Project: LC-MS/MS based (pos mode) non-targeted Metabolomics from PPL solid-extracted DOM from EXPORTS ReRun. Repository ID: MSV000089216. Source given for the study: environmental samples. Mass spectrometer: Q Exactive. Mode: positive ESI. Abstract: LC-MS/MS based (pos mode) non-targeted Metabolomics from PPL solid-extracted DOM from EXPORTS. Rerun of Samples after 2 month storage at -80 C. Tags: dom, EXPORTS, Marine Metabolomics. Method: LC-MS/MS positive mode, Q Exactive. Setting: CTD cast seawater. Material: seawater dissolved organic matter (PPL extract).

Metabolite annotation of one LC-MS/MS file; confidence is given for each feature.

{"Id": 1, "SelectedIonMz": 202.1801, "ChargeState": "1+", "RtSec": 316, "moz": [149.1326,83.0861,69.0705,167.1433,93.0704,97.0653,107.0860,55.0550,81.0705,111.0807,57.0706,184.1696,97.1017,121.1013,95.0860,109.1016,71.0498,67.0550,71.0862,86.0606,125.1326,100.0762], "h": [100,88,85,47,34,32,30,30,29,24,21,19,19,18,18,15,13,12,10,10,10,10], "assignment": ["C11H17+","C6H11+","C5H9+","C11H19O+","C7H9+","C6H9O+","C8H11+","C4H7+","C6H9+","C7H11O+","C4H9+","C11H22NO+","C7H13+","C9H13+","C7H11+","C8H13+","C4H7O+","C5H7+","C5H11+","C4H8NO+","C9H17+","C5H10NO+"]}
Interpretation: The ion is C11H24NO2+.

{"Id": 2, "SelectedIonMz": 290.1962, "ChargeState": "1+", "RtSec": 319, "moz": [171.1380,146.0812,118.0865,100.0761,164.0920,57.0706,56.0502,74.0607,290.1978,128.0707,102.0552,218.1769], "h": [100,96,61,24,14,12,12,12,6,5,4,3], "assignment": ["C10H19O2+","C6H12NO3+","C5H12NO2+","C5H10NO+","C6H14NO4+","C4H9+","C3H6N+","C3H8NO+","C14H28NO5+ precursor","C6H10NO2+","C4H8NO2+",""]}
Interpretation: Level 3: related to the [M+H]+ ion of Thr-C8:0, CCCCCCCC(=O)NC(C(=O)O)C(C)O, with +C2H4O (+44.0262 Da). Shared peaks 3, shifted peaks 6. That gives C14H27NO5 ([M+H]+). The formula is firmer than the structure.

{"Id": 3, "SelectedIonMz": 342.2752, "ChargeState": "1+", "RtSec": 321, "moz": [198.1489,74.0971,128.1071,170.1540,83.0860,255.1705,88.1125,342.2769,145.1338,71.0861,58.0659,57.0706,55.0549,314.2783,227.1751,100.1123,198.1699,128.0709,152.1442,85.0651,58.0293,279.1241], "h": [100,83,71,65,35,34,18,14,12,8,8,8,6,6,5,5,5,4,4,4,4,4], "assignment": ["C11H20NO2+","C4H12N+","C7H14NO+","C10H20NO+","C6H11+","C13H23N2O3+","C5H14N+","C18H36N3O3+ precursor","C7H17N2O+","C5H11+","C3H8N+","C4H9+","C4H7+","","C12H23N2O2+","C6H14N+","","C6H10NO2+","C10H18N+","","",""]}
Interpretation: Likely formula C18H35N3O3 ([M+H]+, ion C18H36N3O3+).

{"Id": 4, "SelectedIonMz": 270.2064, "ChargeState": "1+", "RtSec": 323, "moz": [270.2058,252.1958,180.1747,253.1995,224.2010,124.1123,110.0969,138.1281,107.0860,96.0813,81.0705,95.0859,69.0705,83.0861,226.1800], "h": [100,92,10,6,5,4,3,3,2,2,2,2,2,2,2], "assignment": ["C15H28NO3+ precursor","C15H26NO2+","C12H22N+","","C14H26NO+","C8H14N+","","","","","","","","",""]}
Interpretation: The ion is C15H28NO3+.

{"Id": 5, "SelectedIonMz": 288.1804, "ChargeState": "1+", "RtSec": 326, "moz": [114.0916,96.0812,224.1282,206.1176,228.1597,129.0911,111.0444,256.1545,69.0705,146.1176,178.1227,115.0758,97.0653,180.1382,143.0702,83.0497,129.0550,55.0550], "h": [100,33,26,20,19,18,14,14,14,11,8,6,6,4,4,3,2,2], "assignment": ["C6H12NO+","C6H10N+","C12H18NO3+","C12H16NO2+","C12H22NO3+","C7H13O2+","C6H7O2+","C13H22NO4+","C5H9+","C7H16NO2+","C11H16NO+","C6H11O2+","C6H9O+","","","","",""]}
Interpretation: Likely formula C14H25NO5 ([M+H]+, ion C14H26NO5+). Class: Fatty Acyls.
Ranked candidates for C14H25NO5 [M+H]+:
- 0.10 COC(=O)CCCCCNC(=O)CCCCCC(=O)O (in silico)
- 0.05 COC(=O)CCCCCNC(=O)CCCCC(=O)OC (in silico)
- 0.85 something else

{"Id": 6, "SelectedIonMz": 329.2435, "ChargeState": "1+", "RtSec": 328, "moz": [114.0916,198.1488,170.1539,88.1125,329.2433,214.1438,71.0861,242.1386,85.0653,96.0811,197.1647,132.1019,111.0443,69.0705,224.1282], "h": [100,74,58,13,7,6,6,4,4,4,4,3,3,3,2], "assignment": ["C6H12NO+","C11H20NO2+","C10H20NO+","C5H14N+","C17H33N2O4+ precursor","C11H20NO3+","C5H11+","C12H20NO4+","C5H9O+","C6H10N+","","","","",""]}
Interpretation: Likely formula C17H32N2O4 ([M+H]+, ion C17H33N2O4+). Class: Fatty Acyls.
Ranked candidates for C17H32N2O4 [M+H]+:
- 0.21 CCCCCNC(=O)CCCCC(=O)NCCCCCC(=O)O (in silico)
- 0.79 something else

{"Id": 7, "SelectedIonMz": 221.1174, "ChargeState": "1+", "RtSec": 331, "moz": [221.1169,161.0963,175.1122,175.0749,133.1014,119.0858,203.1059,147.1176,105.0702,147.0800,179.1068,123.0804,218.0365,135.0801,157.1014,151.1111,203.0697,218.0633,107.0856,193.1223,137.0959,161.1326], "h": [100,16,12,9,9,8,7,7,6,5,5,5,5,5,4,4,4,4,4,3,3,3], "assignment": ["C13H17O3+ precursor","C11H13O+","C12H15O+","","C10H13+","C9H11+","","C11H15+","C8H9+","C10H11O+","C11H15O2+","C8H11O+","","C9H11O+","C12H13+","","","","C8H11+","C12H17O2+","C9H13O+",""]}
Interpretation: The ion is C13H17O3+.
Ranked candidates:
- 0.07 CC12CCC(=O)C(CCC(=O)O)C1CCC2=O as [M+H-H2O]+
- 0.05 CC(=O)C=CC12OC1(C)C=CC(=O)C2(C)C as [M+H]+
- 0.88 something else

{"Id": 8, "SelectedIonMz": 205.1225, "ChargeState": "1+", "RtSec": 331, "moz": [205.1215,161.0961,159.1168,143.0855,187.1118,159.0807,145.1011,131.0854,119.0859,163.1114,105.0700,121.0648,135.0809,187.0750,121.1014,145.0648,162.0912,177.0912,117.0701,93.0702,147.0801,149.0593], "h": [100,88,45,38,36,36,34,28,25,18,17,16,15,15,14,14,13,12,12,11,11,11], "assignment": ["C13H17O2+ precursor","C11H13O+","C12H15+","C11H11+","C13H15O+","C11H11O+","C11H13+","C10H11+","C9H11+","C11H15O+","C8H9+","C8H9O+","C9H11O+","","C9H13+","C10H9O+","","C11H13O2+","C9H9+","C7H9+","C10H11O+","C9H9O2+"]}
Interpretation: The ion is C13H17O2+.
